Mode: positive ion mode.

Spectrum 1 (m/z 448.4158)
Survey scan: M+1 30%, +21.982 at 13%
89.0604 10
90.9773 3
133.0862 8
149.1177 2
158.9644 2
164.9208 4
177.1124 2
219.1748 100 [C15H23O+]
230.2483 35 [C14H32NO+]
306.8521 3
Annotation: Composition C29H54NO2+; not identified further. Likely class: Benzene and substituted derivatives. (p = 0.99). RT 169 s. Energy setting: 27.5.

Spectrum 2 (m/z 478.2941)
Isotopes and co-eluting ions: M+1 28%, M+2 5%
62.0609 26 [C2H8NO+]
81.0706 13 [C6H9+]
86.0971 9 [C5H12N+]
95.0861 13 [C7H11+]
96.9626 14
104.1075 21 [C5H14NO+]
123.1172 6 [C9H15+]
135.1172 9 [C10H15+]
155.0107 9 [C3H8O5P+]
164.9210 10
184.0738 9 [C5H15NO4P+]
306.2799 13 [C20H36NO+]
337.2742 100 [C21H37O3+]
358.1507 11
Annotation: Composition C23H45NO7P+; not identified further. Likely class: Glycerophospholipids. (p = 0.99). RT 157 s. Energy setting: 27.5.

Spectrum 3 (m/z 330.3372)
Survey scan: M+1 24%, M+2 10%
88.0764 2
96.9633 1
98.9848 1
106.0868 2
312.3266 3 [C20H42NO+ (loss of H2O)]
330.3373 100 [C20H44NO2+ precursor]
Annotation: Composition C20H44NO2+; not identified further. (p = 1.00). RT 156 s. Energy setting: 27.5.

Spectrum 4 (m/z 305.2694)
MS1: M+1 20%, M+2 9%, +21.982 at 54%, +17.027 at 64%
57.0708 87 [C4H9+]
59.0501 10 [C3H7O+]
69.0707 10 [C5H9+]
71.0863 97 [C5H11+]
83.0862 19 [C6H11+]
85.1019 100 [C6H13+]
89.0604 53
90.9773 33
91.0550 11 [C7H7+]
96.9646 14
99.1175 8 [C7H15+]
107.9673 25
129.0186 34
213.2412 12
Annotation: C17H37O4+; most likely C17H36O4 as [M+H]+. No structure assigned. Likely class: Organooxygen compounds. (p = 0.94). RT 128 s. Energy setting: 27.5.

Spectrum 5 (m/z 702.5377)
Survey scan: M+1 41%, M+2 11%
65.9110 8
69.0707 5 [C5H9+]
71.0863 3
85.1019 3
87.0448 10 [C4H7O2+]
87.0812 5 [C5H11O+]
89.0604 100 [C4H9O2+]
96.9636 4
107.0708 7 [C4H11O3+]
121.1228 3
131.0707 3
133.0863 76 [C6H13O3+]
149.1176 18 [C7H17O3+]
177.1126 17 [C8H17O4+]
Annotation: C35H76NO12+; most likely C35H72O12 as [M+NH4]+. No structure assigned. Likely class: Organooxygen compounds. (p = 0.91). RT 178 s. Energy setting: 27.5.
Ranked candidates for C35H72O12 [M+NH4]+: CCCCCCCCCCCCCOCCOCCOCCOCCOCCOCCOCCOCCOCCOCCOCCO, p=0.30 | CC(C)CCCCCCCCCCOCCOCCOCCOCCOCCOCCOCCOCCOCCOCCOCCO, p=0.08 | other, p=0.62

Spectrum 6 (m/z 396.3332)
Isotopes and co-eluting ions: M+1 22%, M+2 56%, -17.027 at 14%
57.0708 17 [C4H9+]
71.0863 19 [C5H11+]
85.1019 26 [C6H13+]
89.0604 100 [C4H9O2+]
96.9634 42
107.0708 18 [C4H11O3+]
133.0864 93 [C6H13O3+]
149.1175 25 [C7H17O3+]
151.0969 12 [C6H15O4+]
164.9210 16
195.1235 11 [C8H19O5+]
197.2014 12
239.1496 27 [C10H23O6+]
378.3566 27
Annotation: C20H46NO6+; most likely C20H42O6 as [M+NH4]+. No structure assigned. Likely class: Organooxygen compounds. (p = 0.93). RT 122 s. Energy setting: 27.5.
Ranked candidates for C20H42O6 [M+NH4]+: 2-[2-[2-[2-(2-decoxyethoxy)ethoxy]ethoxy]ethoxy]ethanol, CCCCCCCCCCOCCOCCOCCOCCOCCO, p=0.35 | CCCCCCCCC(C)OCCOCCOCCOCCOCCO, p=0.10 | other, p=0.55

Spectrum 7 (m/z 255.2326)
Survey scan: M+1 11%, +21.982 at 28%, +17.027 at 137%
69.0707 43 [C5H9+]
81.0707 56 [C6H9+]
83.0863 34 [C6H11+]
95.0862 66 [C7H11+]
96.9640 25
97.1018 31 [C7H13+]
107.0861 24 [C8H11+]
109.1017 46 [C8H13+]
121.1015 27 [C9H13+]
123.1174 36 [C9H15+]
135.1172 36 [C10H15+]
149.1330 28
195.1385 24
255.2322 100 [C16H31O2+ precursor]
Annotation: Composition C16H31O2+; not identified further. (p = 1.00). RT 118 s. Energy setting: 27.5.

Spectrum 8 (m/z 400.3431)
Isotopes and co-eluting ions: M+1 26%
60.0817 13 [C3H10N+]
85.0292 100 [C4H5O2+]
144.1022 3
145.0863 8 [C7H13O3+]
239.2375 2
341.2694 8 [C20H37O4+ (loss of C3H9N)]
400.3428 40 [C23H46NO4+ precursor]
Annotation: Composition C23H46NO4+; not identified further. (p = 1.00). RT 175 s. Energy setting: 27.5.

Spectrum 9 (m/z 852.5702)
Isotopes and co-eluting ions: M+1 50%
66.0799 9
71.0863 11 [C5H11+]
85.1019 6 [C6H13+]
87.0448 100 [C4H7O2+]
89.0604 3
96.9638 5
121.0655 3
131.0706 4
133.0865 3
147.0807 3
247.2060 11 [C17H27O+]
291.2325 7 [C19H31O2+]
Annotation: C43H82NO15+; most likely C43H78O15 as [M+NH4]+. No structure assigned. (p = 0.96). RT 139 s. Energy setting: 27.5.
Ranked candidates for C43H78O15 [M+NH4]+: CCCCCCCCCc1ccc(OCCOCCOCCOCCOCCOCCOCCOCCOCCOCCOCCOCCOCCOC(C)=O)cc1 (in silico), p=0.19 | CCCCCCCCCc1ccc(OCCOCCOCCOCCOCCOCCOCCOCCOCCOCCOCCOCCOCCC(=O)OC)cc1, p=0.03 | other, p=0.78

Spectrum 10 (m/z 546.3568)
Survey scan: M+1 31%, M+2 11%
60.0816 3
80.9486 4
86.0972 7 [C5H12N+]
89.0603 3
96.9626 4
104.1076 68 [C5H14NO+]
125.0004 5 [C2H6O4P+]
133.0864 8
184.0738 100 [C5H15NO4P+]
209.1180 3
291.2328 3
460.1809 3
528.3425 5
546.3560 4 [C28H53NO7P+ precursor]
Annotation: Fragments are those of a lysophosphatidylcholine. Mass fits LPC 20:3, C28H52NO7P, as [M+H]+. RT 173 s. Energy setting: 27.5.

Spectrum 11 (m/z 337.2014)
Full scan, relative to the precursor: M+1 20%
57.0707 16 [C4H9+]
69.0707 12 [C5H9+]
80.9486 20
81.0706 23 [C6H9+]
85.0655 23 [C5H9O+]
93.0706 13 [C7H9+]
109.0653 22 [C7H9O+]
111.0810 34 [C7H11O+]
125.0966 12 [C8H13O+]
127.0758 14 [C7H11O2+]
133.1015 31 [C10H13+]
149.0964 100 [C10H13O+]
153.0915 21 [C9H13O2+]
171.1018 18 [C9H15O3+]
Annotation: C19H29O5+; most likely C19H28O5 as [M+H]+. No structure assigned. (p = 0.91). RT 191 s. Energy setting: 27.5.

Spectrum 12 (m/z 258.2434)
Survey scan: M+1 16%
57.0708 6 [C4H9+]
58.0661 3
62.0609 8 [C2H8NO+]
71.0864 5 [C5H11+]
72.0452 6 [C3H6NO+]
85.1019 2
104.1076 4
212.2378 8 [C14H30N+ (loss of CH2O2)]
230.2484 100 [C14H32NO+ (loss of CO)]
240.2327 33 [C15H30NO+ (loss of H2O)]
258.2434 60 [C15H32NO2+ precursor]
Annotation: C15H32NO2+; most likely C15H31NO2 as [M+H]+. No structure assigned. Likely class: Carboxylic acids and derivatives. (p = 0.93). RT 143 s. Energy setting: 27.5.
Ranked candidates for C15H31NO2 [M+H]+: CCCCCCCCCCCCN(C=O)CCO (in silico), p=0.20 | other, p=0.80

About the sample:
Source: Homo sapiens
MS platform: Thermo Q Exactive Orbitrap
Preparation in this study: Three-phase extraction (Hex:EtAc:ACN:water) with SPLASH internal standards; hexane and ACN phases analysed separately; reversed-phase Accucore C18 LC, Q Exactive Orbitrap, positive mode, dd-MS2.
Material: adipose tissue
Extract: acetonitrile phase (polar lipids)
Clinical group: healthy
Sample: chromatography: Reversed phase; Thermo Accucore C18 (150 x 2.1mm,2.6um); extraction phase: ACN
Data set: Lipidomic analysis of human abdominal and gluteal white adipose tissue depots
